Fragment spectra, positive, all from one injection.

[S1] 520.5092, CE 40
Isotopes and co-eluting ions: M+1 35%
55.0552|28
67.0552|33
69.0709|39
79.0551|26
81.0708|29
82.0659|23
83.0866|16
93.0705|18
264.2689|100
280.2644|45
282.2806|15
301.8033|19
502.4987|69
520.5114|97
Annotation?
ceramide; Cer 18:1;O2/16:0; C34H67NO3; [M+H-H2O]+. Double-bond positions are not determined. Eluted at 3.0 min.
Assigned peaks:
m/z 520.5114 C34H66NO2+ precursor
m/z 282.2806 C18H36NO+
m/z 280.2644 C18H34NO+
m/z 93.0705 C7H9+
m/z 83.0866 C6H11+
m/z 82.0659 C5H8N+
m/z 81.0708 C6H9+
m/z 79.0551 C6H7+
m/z 69.0709 C5H9+
m/z 67.0552 C5H7+
m/z 55.0552 C4H7+

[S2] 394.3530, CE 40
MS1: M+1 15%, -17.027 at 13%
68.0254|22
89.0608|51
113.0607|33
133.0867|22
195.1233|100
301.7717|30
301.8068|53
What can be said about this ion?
Likely formula C21H44O5 ([M+NH4]+, ion C21H48NO5+). Eluted at 3.0 min.
Assigned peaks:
m/z 195.1233 C8H19O5+ (C13H29N lost)
m/z 113.0607 C6H9O2+

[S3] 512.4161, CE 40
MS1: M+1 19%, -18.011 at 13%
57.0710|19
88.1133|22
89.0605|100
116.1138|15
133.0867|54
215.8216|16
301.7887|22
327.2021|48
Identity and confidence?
The ion is C26H58NO8+. Class: Organooxygen compounds. Eluted at 3.0 min.
Assigned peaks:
m/z 133.0867 C6H13O3+
m/z 89.0605 C4H9O2+
m/z 57.0710 C4H9+

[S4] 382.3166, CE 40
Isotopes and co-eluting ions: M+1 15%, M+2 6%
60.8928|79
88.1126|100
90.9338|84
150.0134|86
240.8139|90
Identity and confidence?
Unknown. Eluted at 3.0 min.

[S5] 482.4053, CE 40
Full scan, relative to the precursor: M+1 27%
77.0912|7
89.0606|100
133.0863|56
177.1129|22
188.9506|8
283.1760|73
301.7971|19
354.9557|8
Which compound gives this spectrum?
Likely formula C25H52O7 ([M+NH4]+, ion C25H56NO7+). Class: Organooxygen compounds. Eluted at 3.0 min.
Possible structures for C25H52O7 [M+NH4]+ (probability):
28% CCCCCCCCCCCCCOCCOCCOCCOCCOCCOCCO
6% CCCCCCCCCCCC(C)OCCOCCOCCOCCOCCOCCO (in silico)
66% other
Assigned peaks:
m/z 283.1760 C12H27O7+ (C13H29N lost)

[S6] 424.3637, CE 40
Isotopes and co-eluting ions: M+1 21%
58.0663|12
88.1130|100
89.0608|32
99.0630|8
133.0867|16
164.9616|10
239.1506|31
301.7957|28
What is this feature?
The ion is C22H50NO6+. Class: Organooxygen compounds. Eluted at 3.0 min.
Assigned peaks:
m/z 239.1506 C10H23O6+ (C12H27N lost)

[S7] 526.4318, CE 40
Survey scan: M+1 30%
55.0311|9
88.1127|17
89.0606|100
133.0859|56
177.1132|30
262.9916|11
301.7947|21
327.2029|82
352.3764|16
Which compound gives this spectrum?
Likely formula C27H56O8 ([M+NH4]+, ion C27H60NO8+). Class: Organooxygen compounds. Eluted at 3.0 min.
Possible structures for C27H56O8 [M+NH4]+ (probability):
19% CCCCCCCCCCCCCOCCOCCOCCOCCOCCOCCOCCO
10% CCCCCCCCCCCC(C)OCCOCCOCCOCCOCCOCCOCCO (in silico)
71% other
Assigned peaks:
m/z 327.2029 C14H31O8+ (C13H29N lost)

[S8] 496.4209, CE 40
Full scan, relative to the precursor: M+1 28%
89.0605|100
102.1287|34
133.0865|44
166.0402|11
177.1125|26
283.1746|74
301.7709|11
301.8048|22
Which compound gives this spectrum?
The ion is C26H58NO7+. Eluted at 3.0 min.

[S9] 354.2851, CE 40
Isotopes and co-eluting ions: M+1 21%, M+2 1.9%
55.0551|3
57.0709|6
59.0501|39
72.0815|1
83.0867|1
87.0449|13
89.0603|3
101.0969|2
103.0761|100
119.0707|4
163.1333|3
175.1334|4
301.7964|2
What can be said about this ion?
Likely formula C17H36O6 ([M+NH4]+, ion C17H40NO6+). Class: Organooxygen compounds. Eluted at 3.1 min.
Possible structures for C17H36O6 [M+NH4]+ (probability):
38% CCCCOCCOCCOCOCCOCCOCCCC
62% other
Assigned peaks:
m/z 175.1334 C9H19O3+ (C8H21NO3 lost)
m/z 103.0761 C5H11O2+
m/z 87.0449 C4H7O2+
m/z 59.0501 C3H7O+
m/z 57.0709 C4H9+

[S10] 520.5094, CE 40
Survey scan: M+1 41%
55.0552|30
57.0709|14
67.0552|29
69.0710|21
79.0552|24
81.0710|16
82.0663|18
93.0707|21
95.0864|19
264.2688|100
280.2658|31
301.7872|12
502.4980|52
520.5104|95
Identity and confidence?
Head-group and chain ions give ceramide: Cer 18:1;O2/16:0, C34H67NO3, [M+H-H2O]+. Eluted at 3.1 min.
Assigned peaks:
m/z 520.5104 C34H66NO2+ precursor
m/z 280.2658 C18H34NO+
m/z 95.0864 C7H11+
m/z 93.0707 C7H9+
m/z 82.0663 C5H8N+
m/z 81.0710 C6H9+
m/z 79.0552 C6H7+
m/z 69.0710 C5H9+
m/z 67.0552 C5H7+
m/z 57.0709 C4H9+
m/z 55.0552 C4H7+

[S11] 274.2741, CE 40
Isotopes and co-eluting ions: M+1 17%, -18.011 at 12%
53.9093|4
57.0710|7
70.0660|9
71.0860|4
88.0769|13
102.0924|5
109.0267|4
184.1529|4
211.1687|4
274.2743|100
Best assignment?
The ion is C16H36NO2+. Eluted at 3.1 min.
Possible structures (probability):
15% Lauryldiethanolamine, CCCCCCCCCCCCN(CCO)CCO as [M+H]+
5% 2-[2-ethyldecyl(2-hydroxyethyl)amino]ethanol, CCCCCCCCC(CC)CN(CCO)CCO as [M+H]+
4% Palmitic acid, CCCCCCCCCCCCCCCC(=O)O as [M+NH4]+
76% other
Assigned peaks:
m/z 274.2743 C16H36NO2+ precursor
m/z 102.0924 C5H12NO+ (C11H24O lost)
m/z 88.0769 C4H10NO+ (C12H26O lost)
m/z 71.0860 C5H11+
m/z 70.0660 C4H8N+
m/z 57.0710 C4H9+

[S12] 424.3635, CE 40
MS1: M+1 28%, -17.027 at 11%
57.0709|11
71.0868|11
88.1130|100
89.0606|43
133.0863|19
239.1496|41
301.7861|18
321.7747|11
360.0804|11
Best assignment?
The ion is C22H50NO6+. Eluted at 3.1 min.
Assigned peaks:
m/z 239.1496 C10H23O6+ (C12H27N lost)
m/z 71.0868 C5H11+
m/z 57.0709 C4H9+

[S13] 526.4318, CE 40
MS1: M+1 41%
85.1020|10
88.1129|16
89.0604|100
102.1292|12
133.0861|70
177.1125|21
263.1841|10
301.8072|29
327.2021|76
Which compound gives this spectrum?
Likely formula C27H56O8 ([M+NH4]+, ion C27H60NO8+). Class: Organooxygen compounds. Eluted at 3.1 min.
Possible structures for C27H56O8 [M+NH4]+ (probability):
19% CCCCCCCCCCCCCOCCOCCOCCOCCOCCOCCOCCO
10% CCCCCCCCCCCC(C)OCCOCCOCCOCCOCCOCCOCCO (in silico)
71% other
Assigned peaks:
m/z 85.1020 C6H13+

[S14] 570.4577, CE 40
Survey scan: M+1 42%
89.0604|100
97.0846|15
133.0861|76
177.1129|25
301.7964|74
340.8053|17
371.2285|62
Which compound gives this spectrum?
Likely formula C29H60O9 ([M+NH4]+, ion C29H64NO9+). Eluted at 3.1 min.
Possible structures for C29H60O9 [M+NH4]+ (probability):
26% CCCCCCCCCCCC(C)OCCOCCOCCOCCOCCOCCOCCOCCO
14% CCCCCCCCCCCCCOCCOCCOCCOCCOCCOCCOCCOCCO
4% CCCCCCCCCCC(CC)OCCOCCOCCOCCOCCOCCOCCOCCO (in silico)
3% CCCCCCC(CCCCCC)OCCOCCOCCOCCOCCOCCOCCOCCO (in silico)
53% other
Assigned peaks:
m/z 177.1129 C8H17O4+
m/z 133.0861 C6H13O3+
m/z 89.0604 C4H9O2+

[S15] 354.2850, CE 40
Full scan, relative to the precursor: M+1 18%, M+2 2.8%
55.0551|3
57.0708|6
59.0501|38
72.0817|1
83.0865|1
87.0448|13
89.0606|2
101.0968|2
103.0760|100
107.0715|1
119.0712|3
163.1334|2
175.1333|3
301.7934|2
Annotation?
Likely formula C17H36O6 ([M+NH4]+, ion C17H40NO6+). Eluted at 3.1 min.
Possible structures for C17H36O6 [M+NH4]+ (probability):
38% CCCCOCCOCCOCOCCOCCOCCCC
62% other
Assigned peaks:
m/z 103.0760 C5H11O2+
m/z 87.0448 C4H7O2+
m/z 59.0501 C3H7O+
m/z 57.0708 C4H9+

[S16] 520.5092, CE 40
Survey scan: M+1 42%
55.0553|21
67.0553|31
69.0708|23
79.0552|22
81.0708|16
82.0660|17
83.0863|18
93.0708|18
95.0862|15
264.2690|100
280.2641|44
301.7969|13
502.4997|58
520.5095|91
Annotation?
[M+H-H2O]+ of Cer 18:1;O2/16:0, C34H67NO3 (rule-based lipid annotation). Eluted at 3.1 min.
Assigned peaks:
m/z 520.5095 C34H66NO2+ precursor
m/z 95.0862 C7H11+
m/z 93.0708 C7H9+
m/z 83.0863 C6H11+
m/z 82.0660 C5H8N+
m/z 81.0708 C6H9+
m/z 79.0552 C6H7+
m/z 69.0708 C5H9+
m/z 67.0553 C5H7+
m/z 55.0553 C4H7+

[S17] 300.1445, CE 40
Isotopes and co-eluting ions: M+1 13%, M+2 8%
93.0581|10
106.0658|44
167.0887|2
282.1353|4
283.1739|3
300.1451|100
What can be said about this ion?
Best formula C14H21NO6 as [M+H]+; not identified further. Eluted at 3.1 min.
Assigned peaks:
m/z 300.1451 C14H22NO6+ precursor
m/z 282.1353 C14H20NO5+ (H2O lost)
m/z 106.0658 C7H8N+ (C7H14O6 lost)
m/z 93.0581 C6H7N+•

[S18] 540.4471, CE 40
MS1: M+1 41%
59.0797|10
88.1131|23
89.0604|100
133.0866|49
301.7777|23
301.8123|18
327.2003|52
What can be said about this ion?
The ion is C28H62NO8+. Eluted at 3.1 min.

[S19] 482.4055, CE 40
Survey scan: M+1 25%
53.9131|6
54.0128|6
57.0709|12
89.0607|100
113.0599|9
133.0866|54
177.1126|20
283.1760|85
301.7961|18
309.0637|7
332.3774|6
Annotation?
Likely formula C25H52O7 ([M+NH4]+, ion C25H56NO7+). Class: Organooxygen compounds. Eluted at 3.2 min.
Possible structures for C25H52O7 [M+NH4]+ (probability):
28% CCCCCCCCCCCCCOCCOCCOCCOCCOCCOCCO
6% CCCCCCCCCCCC(C)OCCOCCOCCOCCOCCOCCO (in silico)
66% other
Assigned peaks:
m/z 283.1760 C12H27O7+ (C13H29N lost)
m/z 113.0599 C6H9O2+
m/z 57.0709 C4H9+

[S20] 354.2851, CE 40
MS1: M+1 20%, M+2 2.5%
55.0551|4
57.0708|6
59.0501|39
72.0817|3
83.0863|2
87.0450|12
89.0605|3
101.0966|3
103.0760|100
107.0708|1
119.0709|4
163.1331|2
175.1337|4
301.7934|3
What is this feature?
Likely formula C17H36O6 ([M+NH4]+, ion C17H40NO6+). Class: Organooxygen compounds. Eluted at 3.2 min.
Possible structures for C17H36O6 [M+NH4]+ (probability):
38% CCCCOCCOCCOCOCCOCCOCCCC
62% other
Assigned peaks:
m/z 175.1337 C9H19O3+ (C8H21NO3 lost)
m/z 103.0760 C5H11O2+
m/z 87.0450 C4H7O2+
m/z 59.0501 C3H7O+
m/z 57.0708 C4H9+

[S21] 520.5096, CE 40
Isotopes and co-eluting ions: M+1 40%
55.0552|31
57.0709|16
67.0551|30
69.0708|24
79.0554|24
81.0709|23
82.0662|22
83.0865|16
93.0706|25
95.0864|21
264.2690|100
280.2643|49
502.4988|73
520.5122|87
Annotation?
Head-group and chain ions give ceramide: Cer 18:1;O2/16:0, C34H67NO3, [M+H-H2O]+. Double-bond positions are not determined. Eluted at 3.2 min.
Assigned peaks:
m/z 520.5122 C34H66NO2+ precursor
m/z 95.0864 C7H11+
m/z 93.0706 C7H9+
m/z 83.0865 C6H11+
m/z 82.0662 C5H8N+
m/z 81.0709 C6H9+
m/z 79.0554 C6H7+
m/z 69.0708 C5H9+
m/z 67.0551 C5H7+
m/z 57.0709 C4H9+
m/z 55.0552 C4H7+

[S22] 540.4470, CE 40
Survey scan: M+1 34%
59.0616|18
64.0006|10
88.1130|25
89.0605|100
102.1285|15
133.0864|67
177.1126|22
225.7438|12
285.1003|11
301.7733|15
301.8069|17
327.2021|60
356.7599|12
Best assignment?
The ion is C28H62NO8+. Class: Organooxygen compounds. Eluted at 3.2 min.

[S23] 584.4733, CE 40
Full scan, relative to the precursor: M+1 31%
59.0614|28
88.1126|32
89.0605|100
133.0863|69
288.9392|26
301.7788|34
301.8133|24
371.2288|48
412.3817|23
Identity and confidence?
The ion is C30H66NO9+. Class: Organooxygen compounds. Eluted at 3.3 min.
Assigned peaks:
m/z 371.2288 C16H35O9+
m/z 133.0863 C6H13O3+
m/z 89.0605 C4H9O2+

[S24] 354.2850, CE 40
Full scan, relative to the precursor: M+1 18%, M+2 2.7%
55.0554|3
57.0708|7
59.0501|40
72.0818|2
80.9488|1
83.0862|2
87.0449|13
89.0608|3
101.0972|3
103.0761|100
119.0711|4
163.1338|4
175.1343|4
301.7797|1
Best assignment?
Likely formula C17H36O6 ([M+NH4]+, ion C17H40NO6+). Eluted at 3.3 min.
Possible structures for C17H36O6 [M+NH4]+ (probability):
38% CCCCOCCOCCOCOCCOCCOCCCC
62% other
Assigned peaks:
m/z 163.1338 C8H19O3+ (C9H21NO3 lost)
m/z 103.0761 C5H11O2+
m/z 87.0449 C4H7O2+
m/z 59.0501 C3H7O+
m/z 57.0708 C4H9+

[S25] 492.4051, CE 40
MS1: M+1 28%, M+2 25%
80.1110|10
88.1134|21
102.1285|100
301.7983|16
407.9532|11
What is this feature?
The ion is C30H54NO4+. Eluted at 3.3 min.
Assigned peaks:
m/z 102.1285 C6H16N+
m/z 88.1134 C5H14N+

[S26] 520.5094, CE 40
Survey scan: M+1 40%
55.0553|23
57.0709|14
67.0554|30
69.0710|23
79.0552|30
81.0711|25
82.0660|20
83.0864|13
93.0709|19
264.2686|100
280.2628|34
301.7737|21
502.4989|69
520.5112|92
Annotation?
Level 3: Cer 18:1;O2/16:0 | C34H67NO3 | [M+H-H2O]+. Eluted at 3.3 min.
Assigned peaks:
m/z 520.5112 C34H66NO2+ precursor
m/z 93.0709 C7H9+
m/z 83.0864 C6H11+
m/z 82.0660 C5H8N+
m/z 81.0711 C6H9+
m/z 79.0552 C6H7+
m/z 69.0710 C5H9+
m/z 67.0554 C5H7+
m/z 57.0709 C4H9+
m/z 55.0553 C4H7+

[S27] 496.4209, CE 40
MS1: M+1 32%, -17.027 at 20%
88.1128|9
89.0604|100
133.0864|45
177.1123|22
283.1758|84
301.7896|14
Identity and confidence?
Likely formula C26H54O7 ([M+NH4]+, ion C26H58NO7+). Eluted at 3.3 min.
Possible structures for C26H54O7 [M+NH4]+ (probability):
30% 3,6,9,12,15,18-Hexaoxadotriacontan-1-ol, CCCCCCCCCCCCCCOCCOCCOCCOCCOCCOCCO
7% CCCCCCCCCCCCC(C)OCCOCCOCCOCCOCCOCCO (in silico)
63% other

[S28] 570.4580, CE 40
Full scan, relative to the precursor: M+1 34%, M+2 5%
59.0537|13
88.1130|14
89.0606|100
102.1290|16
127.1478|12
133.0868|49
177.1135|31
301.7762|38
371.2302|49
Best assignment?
Likely formula C29H60O9 ([M+NH4]+, ion C29H64NO9+). Class: Organooxygen compounds. Eluted at 3.3 min.
Possible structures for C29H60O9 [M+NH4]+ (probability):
26% CCCCCCCCCCCC(C)OCCOCCOCCOCCOCCOCCOCCOCCO
14% CCCCCCCCCCCCCOCCOCCOCCOCCOCCOCCOCCOCCO
4% CCCCCCCCCCC(CC)OCCOCCOCCOCCOCCOCCOCCOCCO (in silico)
3% CCCCCCC(CCCCCC)OCCOCCOCCOCCOCCOCCOCCOCCO (in silico)
53% other
Assigned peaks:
m/z 371.2302 C16H35O9+ (C13H29N lost)
m/z 177.1135 C8H17O4+
m/z 133.0868 C6H13O3+
m/z 89.0606 C4H9O2+

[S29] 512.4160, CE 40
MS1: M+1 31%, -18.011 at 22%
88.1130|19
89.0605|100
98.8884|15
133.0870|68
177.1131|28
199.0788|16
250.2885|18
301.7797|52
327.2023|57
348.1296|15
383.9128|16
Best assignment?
Likely formula C26H54O8 ([M+NH4]+, ion C26H58NO8+). Class: Organooxygen compounds. Eluted at 3.3 min.
Possible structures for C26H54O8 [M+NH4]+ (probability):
30% Dodecylheptaglycol, CCCCCCCCCCCCOCCOCCOCCOCCOCCOCCOCCO
5% CCCCCCCCCCC(C)OCCOCCOCCOCCOCCOCCOCCO (in silico)
65% other
Assigned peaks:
m/z 177.1131 C8H17O4+
m/z 133.0870 C6H13O3+
m/z 89.0605 C4H9O2+

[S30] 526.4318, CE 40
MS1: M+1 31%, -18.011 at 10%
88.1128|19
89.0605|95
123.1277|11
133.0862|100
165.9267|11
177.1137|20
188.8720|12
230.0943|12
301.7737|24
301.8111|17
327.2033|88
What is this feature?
Likely formula C27H56O8 ([M+NH4]+, ion C27H60NO8+). Class: Organooxygen compounds. Eluted at 3.3 min.
Possible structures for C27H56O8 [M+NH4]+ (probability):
19% CCCCCCCCCCCCCOCCOCCOCCOCCOCCOCCOCCO
10% CCCCCCCCCCCC(C)OCCOCCOCCOCCOCCOCCOCCO (in silico)
71% other
Assigned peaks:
m/z 327.2033 C14H31O8+ (C13H29N lost)

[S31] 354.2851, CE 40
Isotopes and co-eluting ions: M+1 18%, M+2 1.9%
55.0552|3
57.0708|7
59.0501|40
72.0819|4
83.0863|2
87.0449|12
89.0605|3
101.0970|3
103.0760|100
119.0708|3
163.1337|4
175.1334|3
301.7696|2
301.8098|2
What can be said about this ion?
Likely formula C17H36O6 ([M+NH4]+, ion C17H40NO6+). Class: Organooxygen compounds. Eluted at 3.3 min.
Possible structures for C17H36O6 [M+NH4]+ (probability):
38% CCCCOCCOCCOCOCCOCCOCCCC
62% other
Assigned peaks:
m/z 103.0760 C5H11O2+
m/z 87.0449 C4H7O2+
m/z 59.0501 C3H7O+
m/z 57.0708 C4H9+

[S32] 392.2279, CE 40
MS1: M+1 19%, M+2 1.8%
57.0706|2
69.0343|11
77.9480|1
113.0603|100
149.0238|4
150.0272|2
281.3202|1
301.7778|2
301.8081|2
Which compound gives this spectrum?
The ion is C18H34NO8+. Eluted at 3.3 min.
Assigned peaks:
m/z 149.0238 C8H5O3+
m/z 113.0603 C6H9O2+
m/z 69.0343 C4H5O+

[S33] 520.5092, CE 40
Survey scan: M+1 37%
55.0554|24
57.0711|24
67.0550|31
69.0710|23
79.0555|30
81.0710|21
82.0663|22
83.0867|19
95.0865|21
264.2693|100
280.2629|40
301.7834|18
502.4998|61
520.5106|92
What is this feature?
ceramide; Cer 18:1;O2/16:0; C34H67NO3; [M+H-H2O]+. Double-bond positions are not determined. Eluted at 3.4 min.
Assigned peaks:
m/z 520.5106 C34H66NO2+ precursor
m/z 95.0865 C7H11+
m/z 83.0867 C6H11+
m/z 82.0663 C5H8N+
m/z 81.0710 C6H9+
m/z 79.0555 C6H7+
m/z 69.0710 C5H9+
m/z 67.0550 C5H7+
m/z 57.0711 C4H9+
m/z 55.0554 C4H7+

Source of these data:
Acquired on: Thermo Q Exactive HF hybrid Orbitrap
Run details: run type: blank
Dataset: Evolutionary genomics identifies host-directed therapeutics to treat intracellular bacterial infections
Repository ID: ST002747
